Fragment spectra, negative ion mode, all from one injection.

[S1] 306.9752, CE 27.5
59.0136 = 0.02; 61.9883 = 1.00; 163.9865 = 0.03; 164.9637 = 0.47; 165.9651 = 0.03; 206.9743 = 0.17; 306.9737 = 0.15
No annotation.

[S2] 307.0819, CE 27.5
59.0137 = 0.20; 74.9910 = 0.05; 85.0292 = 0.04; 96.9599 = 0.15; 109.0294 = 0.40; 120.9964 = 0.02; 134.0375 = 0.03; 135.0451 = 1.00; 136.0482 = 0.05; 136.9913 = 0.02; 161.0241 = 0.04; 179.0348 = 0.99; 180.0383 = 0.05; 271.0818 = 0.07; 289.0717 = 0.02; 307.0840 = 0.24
Likely formula C15H16O7 ([M-H]-, ion C15H15O7-). Estimated probability 0.97.
Assigned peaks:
m/z 59.0137 C2H3O2-
m/z 109.0294 C6H5O2- (C9H10O5 lost)
m/z 135.0451 C8H7O2- (C7H8O5 lost)
m/z 179.0348 C9H7O4- (C6H8O3 lost)
m/z 307.0840 C15H15O7- precursor

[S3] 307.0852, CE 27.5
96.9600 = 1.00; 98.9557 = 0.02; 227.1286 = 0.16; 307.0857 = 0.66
Likely formula C12H20O7S ([M-H]-, ion C12H19O7S-). Estimated probability 0.99.
Assigned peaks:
m/z 96.9600 HO4S-
m/z 227.1286 C12H19O4- (SO3 lost)
m/z 307.0857 C12H19O7S- precursor

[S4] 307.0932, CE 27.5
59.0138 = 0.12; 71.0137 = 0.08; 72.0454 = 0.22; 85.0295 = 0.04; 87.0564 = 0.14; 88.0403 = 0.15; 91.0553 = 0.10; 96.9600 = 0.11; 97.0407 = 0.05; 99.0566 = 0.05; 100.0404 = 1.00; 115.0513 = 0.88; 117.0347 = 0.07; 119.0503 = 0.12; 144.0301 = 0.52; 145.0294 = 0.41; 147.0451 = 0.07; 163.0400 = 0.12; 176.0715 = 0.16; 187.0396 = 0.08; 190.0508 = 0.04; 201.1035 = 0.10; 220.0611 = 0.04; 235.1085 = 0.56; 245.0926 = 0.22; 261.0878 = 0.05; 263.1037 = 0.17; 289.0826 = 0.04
Likely formula C14H16N2O6 ([M-H]-, ion C14H15N2O6-). Estimated probability 0.97.
Assigned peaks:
m/z 59.0138 C2H3O2-
m/z 71.0137 C3H3O2-
m/z 72.0454 C3H6NO-
m/z 87.0564 C3H7N2O-
m/z 88.0403 C3H6NO2-
m/z 91.0553 C7H7-
m/z 97.0407 C4H5N2O-
m/z 99.0566 C4H7N2O-
m/z 100.0404 C4H6NO2-
m/z 115.0513 C4H7N2O2- (C10H8O4 lost)
m/z 117.0347 C8H5O- (C6H10N2O5 lost)
m/z 119.0503 C8H7O- (C6H8N2O5 lost)
m/z 144.0301 C5H6NO4- (C9H9NO2 lost)
m/z 145.0294 C9H5O2- (C5H10N2O4 lost)
m/z 147.0451 C9H7O2- (C5H8N2O4 lost)
m/z 163.0400 C9H7O3- (C5H8N2O3 lost)
m/z 176.0715 C10H10NO2- (C4H5NO4 lost)
m/z 187.0396 C11H7O3- (C3H8N2O3 lost)
m/z 201.1035 C12H13N2O- (C2H2O5 lost)
m/z 220.0611 C11H10NO4- (C3H5NO2 lost)
m/z 235.1085 C12H15N2O3- (C2O3 lost)
m/z 245.0926 C13H13N2O3- (CH2O3 lost)
m/z 261.0878 C13H13N2O4- (CH2O2 lost)
m/z 263.1037 C13H15N2O4- (CO2 lost)

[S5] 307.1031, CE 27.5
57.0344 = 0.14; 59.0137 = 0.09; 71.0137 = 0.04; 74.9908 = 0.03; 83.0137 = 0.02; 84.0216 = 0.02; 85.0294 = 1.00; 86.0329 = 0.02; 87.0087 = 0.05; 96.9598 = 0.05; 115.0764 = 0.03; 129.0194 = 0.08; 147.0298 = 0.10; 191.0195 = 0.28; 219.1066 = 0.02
Ion formula C12H19O9-; adduct and structure open. Estimated probability 0.99.
Assigned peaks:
m/z 57.0344 C3H5O-
m/z 59.0137 C2H3O2-
m/z 85.0294 C4H5O2-
m/z 87.0087 C3H3O3-
m/z 129.0194 C5H5O4- (C7H14O5 lost)
m/z 147.0298 C5H7O5- (C7H12O4 lost)
m/z 191.0195 C6H7O7- (C6H12O2 lost)

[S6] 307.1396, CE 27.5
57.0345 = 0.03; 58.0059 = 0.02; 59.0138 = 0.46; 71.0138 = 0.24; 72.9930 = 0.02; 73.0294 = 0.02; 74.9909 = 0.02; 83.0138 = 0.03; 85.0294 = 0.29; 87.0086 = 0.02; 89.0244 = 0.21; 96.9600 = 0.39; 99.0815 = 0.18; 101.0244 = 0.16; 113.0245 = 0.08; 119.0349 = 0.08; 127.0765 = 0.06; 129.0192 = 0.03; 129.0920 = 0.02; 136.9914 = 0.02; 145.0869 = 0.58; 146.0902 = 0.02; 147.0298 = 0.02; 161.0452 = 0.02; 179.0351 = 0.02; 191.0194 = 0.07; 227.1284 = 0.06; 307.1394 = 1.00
Likely formula C13H24O8 ([M-H]-, ion C13H23O8-). Class: Fatty Acyls. Estimated probability 0.96.
Assigned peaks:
m/z 57.0345 C3H5O-
m/z 59.0138 C2H3O2-
m/z 71.0138 C3H3O2-
m/z 72.9930 C2HO3-
m/z 83.0138 C4H3O2-
m/z 85.0294 C4H5O2-
m/z 89.0244 C3H5O3-
m/z 99.0815 C6H11O-
m/z 101.0244 C4H5O3-
m/z 113.0245 C5H5O3- (C8H18O5 lost)
m/z 119.0349 C4H7O4- (C9H16O4 lost)
m/z 127.0765 C7H11O2- (C6H12O6 lost)
m/z 129.0192 C5H5O4- (C8H18O4 lost)
m/z 145.0869 C7H13O3- (C6H10O5 lost)
m/z 191.0194 C6H7O7- (C7H16O lost)
m/z 227.1284 C12H19O4- (CH4O4 lost)
m/z 307.1394 C13H23O8- precursor

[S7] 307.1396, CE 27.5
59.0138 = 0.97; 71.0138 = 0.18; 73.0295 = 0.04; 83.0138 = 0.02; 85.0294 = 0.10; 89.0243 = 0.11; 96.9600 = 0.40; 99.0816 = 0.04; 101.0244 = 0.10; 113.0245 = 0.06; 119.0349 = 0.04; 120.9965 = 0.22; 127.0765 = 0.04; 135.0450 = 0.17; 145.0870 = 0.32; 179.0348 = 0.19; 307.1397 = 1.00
Likely formula C13H24O8 ([M-H]-, ion C13H23O8-). Class: Fatty Acyls. Estimated probability 0.97.
Assigned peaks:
m/z 59.0138 C2H3O2-
m/z 71.0138 C3H3O2-
m/z 73.0295 C3H5O2-
m/z 85.0294 C4H5O2-
m/z 89.0243 C3H5O3-
m/z 101.0244 C4H5O3-
m/z 113.0245 C5H5O3- (C8H18O5 lost)
m/z 119.0349 C4H7O4- (C9H16O4 lost)
m/z 127.0765 C7H11O2- (C6H12O6 lost)
m/z 135.0450 C8H7O2- (C5H16O6 lost)
m/z 145.0870 C7H13O3- (C6H10O5 lost)
m/z 307.1397 C13H23O8- precursor

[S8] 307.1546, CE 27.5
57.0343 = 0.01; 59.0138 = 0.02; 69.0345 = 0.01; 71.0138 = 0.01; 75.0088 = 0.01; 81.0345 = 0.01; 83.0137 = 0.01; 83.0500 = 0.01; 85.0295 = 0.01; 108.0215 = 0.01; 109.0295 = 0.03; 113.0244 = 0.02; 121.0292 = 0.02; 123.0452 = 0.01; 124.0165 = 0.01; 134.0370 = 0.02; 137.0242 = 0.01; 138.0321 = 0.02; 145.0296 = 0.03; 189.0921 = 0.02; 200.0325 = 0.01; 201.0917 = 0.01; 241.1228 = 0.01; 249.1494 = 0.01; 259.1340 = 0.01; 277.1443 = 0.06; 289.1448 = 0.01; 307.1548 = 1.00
Likely formula C17H24O5 ([M-H]-, ion C17H23O5-). Estimated probability 0.99.
Assigned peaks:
m/z 57.0343 C3H5O-
m/z 59.0138 C2H3O2-
m/z 69.0345 C4H5O-
m/z 71.0138 C3H3O2-
m/z 75.0088 C2H3O3-
m/z 81.0345 C5H5O-
m/z 83.0137 C4H3O2-
m/z 83.0500 C5H7O-
m/z 85.0295 C4H5O2-
m/z 108.0215 C6H4O2-•
m/z 109.0295 C6H5O2- (C11H18O3 lost)
m/z 113.0244 C5H5O3- (C12H18O2 lost)
m/z 121.0292 C7H5O2- (C10H18O3 lost)
m/z 123.0452 C7H7O2- (C10H16O3 lost)
m/z 124.0165 C6H4O3-•
m/z 134.0370 C8H6O2-•
m/z 137.0242 C7H5O3- (C10H18O2 lost)
m/z 138.0321 C7H6O3-•
m/z 145.0296 C9H5O2- (C8H18O3 lost)
m/z 189.0921 C12H13O2- (C5H10O3 lost)
m/z 201.0917 C13H13O2- (C4H10O3 lost)
m/z 241.1228 C16H17O2- (CH6O3 lost)
m/z 249.1494 C15H21O3- (C2H2O2 lost)
m/z 259.1340 C16H19O3- (CH4O2 lost)
m/z 277.1443 C16H21O4- (CH2O lost)
m/z 289.1448 C17H21O4- (H2O lost)
m/z 307.1548 C17H23O5- precursor

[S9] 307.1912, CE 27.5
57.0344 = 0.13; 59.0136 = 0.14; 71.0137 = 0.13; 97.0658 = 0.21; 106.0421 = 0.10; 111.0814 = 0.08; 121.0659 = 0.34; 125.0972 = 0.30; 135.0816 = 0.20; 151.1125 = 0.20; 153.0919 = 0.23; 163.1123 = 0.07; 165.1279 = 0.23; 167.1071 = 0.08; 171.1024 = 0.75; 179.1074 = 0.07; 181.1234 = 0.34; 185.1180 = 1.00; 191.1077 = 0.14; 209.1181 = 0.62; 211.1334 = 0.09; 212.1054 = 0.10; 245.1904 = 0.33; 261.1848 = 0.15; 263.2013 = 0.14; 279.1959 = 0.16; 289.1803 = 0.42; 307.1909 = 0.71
Ion formula C18H27O4-; adduct and structure open. Estimated probability 1.00.
Assigned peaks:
m/z 57.0344 C3H5O-
m/z 59.0136 C2H3O2-
m/z 71.0137 C3H3O2-
m/z 97.0658 C6H9O-
m/z 111.0814 C7H11O- (C11H16O3 lost)
m/z 121.0659 C8H9O- (C10H18O3 lost)
m/z 125.0972 C8H13O- (C10H14O3 lost)
m/z 135.0816 C9H11O- (C9H16O3 lost)
m/z 151.1125 C10H15O- (C8H12O3 lost)
m/z 153.0919 C9H13O2- (C9H14O2 lost)
m/z 163.1123 C11H15O- (C7H12O3 lost)
m/z 165.1279 C11H17O- (C7H10O3 lost)
m/z 167.1071 C10H15O2- (C8H12O2 lost)
m/z 171.1024 C9H15O3- (C9H12O lost)
m/z 179.1074 C11H15O2- (C7H12O2 lost)
m/z 181.1234 C11H17O2- (C7H10O2 lost)
m/z 185.1180 C10H17O3- (C8H10O lost)
m/z 191.1077 C12H15O2- (C6H12O2 lost)
m/z 209.1181 C12H17O3- (C6H10O lost)
m/z 211.1334 C12H19O3- (C6H8O lost)
m/z 212.1054 C11H16O4-•
m/z 263.2013 C17H27O2- (CO2 lost)
m/z 279.1959 C17H27O3- (CO lost)
m/z 289.1803 C18H25O3- (H2O lost)
m/z 307.1909 C18H27O4- precursor

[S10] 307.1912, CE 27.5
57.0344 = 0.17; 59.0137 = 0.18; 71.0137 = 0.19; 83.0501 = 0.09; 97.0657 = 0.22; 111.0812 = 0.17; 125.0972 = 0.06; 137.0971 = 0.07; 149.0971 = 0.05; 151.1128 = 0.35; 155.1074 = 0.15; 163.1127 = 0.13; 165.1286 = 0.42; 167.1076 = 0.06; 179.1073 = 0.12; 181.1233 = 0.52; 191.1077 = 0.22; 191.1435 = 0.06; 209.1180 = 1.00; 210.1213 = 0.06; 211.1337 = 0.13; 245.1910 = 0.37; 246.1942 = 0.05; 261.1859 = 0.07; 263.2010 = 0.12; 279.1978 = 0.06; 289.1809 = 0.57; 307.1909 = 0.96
Ion formula C18H27O4-; adduct and structure open. Estimated probability 1.00.
Assigned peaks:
m/z 57.0344 C3H5O-
m/z 59.0137 C2H3O2-
m/z 71.0137 C3H3O2-
m/z 83.0501 C5H7O-
m/z 97.0657 C6H9O-
m/z 111.0812 C7H11O- (C11H16O3 lost)
m/z 125.0972 C8H13O- (C10H14O3 lost)
m/z 137.0971 C9H13O- (C9H14O3 lost)
m/z 149.0971 C10H13O- (C8H14O3 lost)
m/z 151.1128 C10H15O- (C8H12O3 lost)
m/z 155.1074 C9H15O2- (C9H12O2 lost)
m/z 163.1127 C11H15O- (C7H12O3 lost)
m/z 165.1286 C11H17O- (C7H10O3 lost)
m/z 167.1076 C10H15O2- (C8H12O2 lost)
m/z 179.1073 C11H15O2- (C7H12O2 lost)
m/z 181.1233 C11H17O2- (C7H10O2 lost)
m/z 191.1077 C12H15O2- (C6H12O2 lost)
m/z 191.1435 C13H19O- (C5H8O3 lost)
m/z 209.1180 C12H17O3- (C6H10O lost)
m/z 211.1337 C12H19O3- (C6H8O lost)
m/z 245.1910 C17H25O- (CH2O3 lost)
m/z 261.1859 C17H25O2- (CH2O2 lost)
m/z 263.2010 C17H27O2- (CO2 lost)
m/z 279.1978 C17H27O3- (CO lost)
m/z 289.1809 C18H25O3- (H2O lost)
m/z 307.1909 C18H27O4- precursor

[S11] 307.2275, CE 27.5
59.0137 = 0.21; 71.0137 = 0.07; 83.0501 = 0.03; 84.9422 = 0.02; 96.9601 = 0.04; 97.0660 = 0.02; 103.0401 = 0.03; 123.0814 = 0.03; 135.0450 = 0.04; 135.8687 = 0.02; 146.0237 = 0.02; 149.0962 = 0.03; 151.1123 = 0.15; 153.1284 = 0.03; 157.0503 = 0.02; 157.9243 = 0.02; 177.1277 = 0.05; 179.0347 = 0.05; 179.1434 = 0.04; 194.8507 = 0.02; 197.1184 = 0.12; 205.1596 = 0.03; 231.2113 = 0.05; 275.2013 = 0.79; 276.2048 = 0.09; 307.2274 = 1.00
Likely formula C19H32O3 ([M-H]-, ion C19H31O3-). Class: Fatty Acyls. Estimated probability 0.97.
Assigned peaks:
m/z 59.0137 C2H3O2-
m/z 71.0137 C3H3O2-
m/z 135.0450 C8H7O2- (C11H24O lost)
m/z 151.1123 C10H15O- (C9H16O2 lost)
m/z 197.1184 C11H17O3- (C8H14 lost)
m/z 231.2113 C17H27- (C2H4O3 lost)
m/z 275.2013 C18H27O2- (CH4O lost)
m/z 307.2274 C19H31O3- precursor

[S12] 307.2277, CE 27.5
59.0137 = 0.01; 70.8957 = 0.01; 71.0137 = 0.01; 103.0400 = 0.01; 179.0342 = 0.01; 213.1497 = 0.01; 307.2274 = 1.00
Ion formula C19H31O3-; adduct and structure open. Estimated probability 0.91.
Assigned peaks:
m/z 59.0137 C2H3O2-
m/z 71.0137 C3H3O2-
m/z 103.0400 C4H7O3-
m/z 213.1497 C12H21O3- (C7H10 lost)
m/z 307.2274 C19H31O3- precursor

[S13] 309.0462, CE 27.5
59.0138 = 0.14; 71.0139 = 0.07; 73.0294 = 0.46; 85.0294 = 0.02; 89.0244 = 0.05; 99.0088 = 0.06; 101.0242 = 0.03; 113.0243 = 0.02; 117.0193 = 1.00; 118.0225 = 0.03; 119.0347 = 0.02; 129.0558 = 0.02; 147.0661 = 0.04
Likely formula C10H14O11 ([M-H]-, ion C10H13O11-). Estimated probability 0.79.
Assigned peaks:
m/z 59.0138 C2H3O2-
m/z 71.0139 C3H3O2-
m/z 73.0294 C3H5O2-
m/z 89.0244 C3H5O3-
m/z 99.0088 C4H3O3-
m/z 117.0193 C4H5O4- (C6H8O7 lost)

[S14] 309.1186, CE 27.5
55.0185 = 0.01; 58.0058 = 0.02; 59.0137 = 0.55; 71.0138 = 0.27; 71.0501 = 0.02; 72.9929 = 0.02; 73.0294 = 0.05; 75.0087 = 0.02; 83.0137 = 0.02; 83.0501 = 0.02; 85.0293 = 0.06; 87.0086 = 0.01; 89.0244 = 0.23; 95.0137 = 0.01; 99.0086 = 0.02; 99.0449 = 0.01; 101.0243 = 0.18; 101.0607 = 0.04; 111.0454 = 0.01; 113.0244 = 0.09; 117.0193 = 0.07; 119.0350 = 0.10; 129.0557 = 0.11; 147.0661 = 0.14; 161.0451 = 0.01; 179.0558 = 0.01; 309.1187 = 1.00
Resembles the [M-H]- spectrum of Trehalose (OCC1OC(OC2OC(CO)C(O)C(O)C2O)C(O)C(O)C1O, m/z 341.1089); the precursor differs by -O2. (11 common, 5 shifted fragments) Likely C12H22O9, observed as [M-H]-. Likely change: two oxygens fewer. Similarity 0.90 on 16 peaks.
Assigned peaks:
m/z 55.0185 C3H3O-
m/z 59.0137 C2H3O2-
m/z 71.0138 C3H3O2-
m/z 72.9929 C2HO3-
m/z 73.0294 C3H5O2-
m/z 83.0137 C4H3O2-
m/z 85.0293 C4H5O2-
m/z 87.0086 C3H3O3-
m/z 89.0244 C3H5O3-
m/z 95.0137 C5H3O2-
m/z 99.0086 C4H3O3-
m/z 99.0449 C5H7O2-
m/z 101.0243 C4H5O3-
m/z 111.0454 C6H7O2- (C6H14O7 lost)
m/z 113.0244 C5H5O3- (C7H16O6 lost)
m/z 119.0350 C4H7O4- (C8H14O5 lost)
m/z 129.0557 C6H9O3- (C6H12O6 lost)
m/z 147.0661 C6H11O4- (C6H10O5 lost)
m/z 161.0451 C6H9O5- (C6H12O4 lost)
m/z 179.0558 C6H11O6- (C6H10O3 lost)
m/z 309.1187 C12H21O9- precursor

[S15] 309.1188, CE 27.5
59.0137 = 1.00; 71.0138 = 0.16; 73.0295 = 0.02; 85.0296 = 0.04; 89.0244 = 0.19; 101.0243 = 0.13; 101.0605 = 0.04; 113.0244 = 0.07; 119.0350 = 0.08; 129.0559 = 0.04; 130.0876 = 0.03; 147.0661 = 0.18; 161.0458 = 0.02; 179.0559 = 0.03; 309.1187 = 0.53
Level 3: related to the [M-H]- ion of Trehalose, OCC1OC(OC2OC(CO)C(O)C(O)C2O)C(O)C(O)C1O, with -O2 (-31.9898 Da). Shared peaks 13, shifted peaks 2. That gives C12H22O9 ([M-H]-). Suggests two oxygens fewer. Treat the relationship as a lead only. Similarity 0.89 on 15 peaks.
Assigned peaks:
m/z 59.0137 C2H3O2-
m/z 71.0138 C3H3O2-
m/z 73.0295 C3H5O2-
m/z 85.0296 C4H5O2-
m/z 89.0244 C3H5O3-
m/z 101.0243 C4H5O3-
m/z 113.0244 C5H5O3- (C7H16O6 lost)
m/z 119.0350 C4H7O4- (C8H14O5 lost)
m/z 129.0559 C6H9O3- (C6H12O6 lost)
m/z 147.0661 C6H11O4- (C6H10O5 lost)
m/z 161.0458 C6H9O5- (C6H12O4 lost)
m/z 179.0559 C6H11O6- (C6H10O3 lost)
m/z 309.1187 C12H21O9- precursor

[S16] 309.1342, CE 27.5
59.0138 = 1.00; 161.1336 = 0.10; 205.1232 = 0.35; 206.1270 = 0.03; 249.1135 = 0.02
Likely formula C16H22O6 ([M-H]-, ion C16H21O6-). Estimated probability 0.99.
Assigned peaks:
m/z 59.0138 C2H3O2-
m/z 161.1336 C12H17- (C4H4O6 lost)
m/z 205.1232 C13H17O2- (C3H4O4 lost)

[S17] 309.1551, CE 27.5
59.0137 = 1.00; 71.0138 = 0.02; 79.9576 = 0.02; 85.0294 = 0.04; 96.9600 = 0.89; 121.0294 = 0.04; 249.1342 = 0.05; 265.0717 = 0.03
Ion formula C13H25O8-; adduct and structure open. Estimated probability 1.00.
Assigned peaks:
m/z 59.0137 C2H3O2-
m/z 249.1342 C11H21O6- (C2H4O2 lost)

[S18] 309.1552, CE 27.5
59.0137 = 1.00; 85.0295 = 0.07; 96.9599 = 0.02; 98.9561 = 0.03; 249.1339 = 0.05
Ion formula C13H25O8-; adduct and structure open. Estimated probability 1.00.
Assigned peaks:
m/z 59.0137 C2H3O2-
m/z 85.0295 C4H5O2-
m/z 249.1339 C11H21O6- (C2H4O2 lost)

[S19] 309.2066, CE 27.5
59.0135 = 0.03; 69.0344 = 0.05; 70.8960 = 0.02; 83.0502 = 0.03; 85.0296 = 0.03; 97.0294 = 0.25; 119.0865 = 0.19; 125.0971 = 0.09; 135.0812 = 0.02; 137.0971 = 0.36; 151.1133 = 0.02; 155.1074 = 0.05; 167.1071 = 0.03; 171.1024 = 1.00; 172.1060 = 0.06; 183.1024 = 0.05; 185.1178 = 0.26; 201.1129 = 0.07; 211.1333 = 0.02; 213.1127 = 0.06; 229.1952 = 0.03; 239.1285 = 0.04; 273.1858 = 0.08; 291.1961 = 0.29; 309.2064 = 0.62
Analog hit: FA 18:2;O3 | [M-H]- | delta -18.0106 | -H2O. 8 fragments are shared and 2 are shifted. Ion formula C18H29O4-. The formula is firmer than the structure. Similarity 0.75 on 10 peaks.
Assigned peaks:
m/z 59.0135 C2H3O2-
m/z 69.0344 C4H5O-
m/z 119.0865 C9H11- (C9H18O4 lost)
m/z 125.0971 C8H13O- (C10H16O3 lost)
m/z 135.0812 C9H11O- (C9H18O3 lost)
m/z 137.0971 C9H13O- (C9H16O3 lost)
m/z 155.1074 C9H15O2- (C9H14O2 lost)
m/z 167.1071 C10H15O2- (C8H14O2 lost)
m/z 171.1024 C9H15O3- (C9H14O lost)
m/z 183.1024 C10H15O3- (C8H14O lost)
m/z 185.1178 C10H17O3- (C8H12O lost)
m/z 201.1129 C10H17O4- (C8H12 lost)
m/z 213.1127 C11H17O4- (C7H12 lost)
m/z 273.1858 C18H25O2- (2 H2O lost)
m/z 291.1961 C18H27O3- (H2O lost)
m/z 309.2064 C18H29O4- precursor

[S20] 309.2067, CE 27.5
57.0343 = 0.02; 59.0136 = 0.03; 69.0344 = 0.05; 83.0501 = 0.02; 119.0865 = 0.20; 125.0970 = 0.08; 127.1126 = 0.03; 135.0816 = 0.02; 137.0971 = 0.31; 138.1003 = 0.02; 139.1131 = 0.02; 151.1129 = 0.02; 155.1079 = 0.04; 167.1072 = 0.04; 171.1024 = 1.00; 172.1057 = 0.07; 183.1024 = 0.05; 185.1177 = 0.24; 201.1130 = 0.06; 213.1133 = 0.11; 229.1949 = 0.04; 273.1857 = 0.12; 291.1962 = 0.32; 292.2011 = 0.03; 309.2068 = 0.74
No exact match. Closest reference: FA 18:2;O3 ([M-H]- 327.2177), shifted by -18.0106 (-H2O). (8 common, 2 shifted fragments) That gives C18H29O4-. The scaffold is a hypothesis. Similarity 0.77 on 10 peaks.
Assigned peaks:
m/z 59.0136 C2H3O2-
m/z 69.0344 C4H5O-
m/z 119.0865 C9H11- (C9H18O4 lost)
m/z 125.0970 C8H13O- (C10H16O3 lost)
m/z 135.0816 C9H11O- (C9H18O3 lost)
m/z 137.0971 C9H13O- (C9H16O3 lost)
m/z 155.1079 C9H15O2- (C9H14O2 lost)
m/z 167.1072 C10H15O2- (C8H14O2 lost)
m/z 171.1024 C9H15O3- (C9H14O lost)
m/z 183.1024 C10H15O3- (C8H14O lost)
m/z 201.1130 C10H17O4- (C8H12 lost)
m/z 213.1133 C11H17O4- (C7H12 lost)
m/z 273.1857 C18H25O2- (2 H2O lost)
m/z 291.1962 C18H27O3- (H2O lost)
m/z 309.2068 C18H29O4- precursor

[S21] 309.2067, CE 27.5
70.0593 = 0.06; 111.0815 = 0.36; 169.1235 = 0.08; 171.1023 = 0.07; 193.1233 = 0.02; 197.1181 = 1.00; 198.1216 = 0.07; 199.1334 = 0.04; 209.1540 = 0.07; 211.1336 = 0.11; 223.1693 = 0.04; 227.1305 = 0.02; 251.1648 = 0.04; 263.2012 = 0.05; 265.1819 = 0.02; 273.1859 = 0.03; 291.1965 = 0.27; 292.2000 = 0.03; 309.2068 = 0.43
Ion formula C18H29O4-; adduct and structure open. Estimated probability 1.00.
Assigned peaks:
m/z 111.0815 C7H11O- (C11H18O3 lost)
m/z 169.1235 C10H17O2- (C8H12O2 lost)
m/z 171.1023 C9H15O3- (C9H14O lost)
m/z 197.1181 C11H17O3- (C7H12O lost)
m/z 211.1336 C12H19O3- (C6H10O lost)
m/z 251.1648 C15H23O3- (C3H6O lost)
m/z 263.2012 C17H27O2- (CH2O2 lost)
m/z 291.1965 C18H27O3- (H2O lost)
m/z 309.2068 C18H29O4- precursor

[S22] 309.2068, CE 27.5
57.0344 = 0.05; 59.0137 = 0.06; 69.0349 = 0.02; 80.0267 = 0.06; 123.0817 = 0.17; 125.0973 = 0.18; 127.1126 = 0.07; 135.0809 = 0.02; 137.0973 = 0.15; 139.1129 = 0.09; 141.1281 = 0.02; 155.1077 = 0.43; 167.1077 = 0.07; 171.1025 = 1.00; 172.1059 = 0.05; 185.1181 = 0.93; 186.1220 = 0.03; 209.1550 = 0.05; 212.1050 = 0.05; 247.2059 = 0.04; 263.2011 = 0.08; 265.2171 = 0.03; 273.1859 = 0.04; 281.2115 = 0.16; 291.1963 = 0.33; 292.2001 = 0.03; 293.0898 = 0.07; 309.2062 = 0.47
Ion formula C18H29O4-; adduct and structure open. Estimated probability 1.00.
Assigned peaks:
m/z 57.0344 C3H5O-
m/z 59.0137 C2H3O2-
m/z 123.0817 C8H11O- (C10H18O3 lost)
m/z 125.0973 C8H13O- (C10H16O3 lost)
m/z 127.1126 C8H15O- (C10H14O3 lost)
m/z 137.0973 C9H13O- (C9H16O3 lost)
m/z 139.1129 C9H15O- (C9H14O3 lost)
m/z 155.1077 C9H15O2- (C9H14O2 lost)
m/z 167.1077 C10H15O2- (C8H14O2 lost)
m/z 171.1025 C9H15O3- (C9H14O lost)
m/z 185.1181 C10H17O3- (C8H12O lost)
m/z 209.1550 C13H21O2- (C5H8O2 lost)
m/z 263.2011 C17H27O2- (CH2O2 lost)
m/z 273.1859 C18H25O2- (2 H2O lost)
m/z 281.2115 C17H29O3- (CO lost)
m/z 291.1963 C18H27O3- (H2O lost)
m/z 309.2062 C18H29O4- precursor

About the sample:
Source given for the study: Salix chienii
Instrument: Q Exactive
Study: Reference metabolome of Salix chienii, several tissues, redundant spectra removed
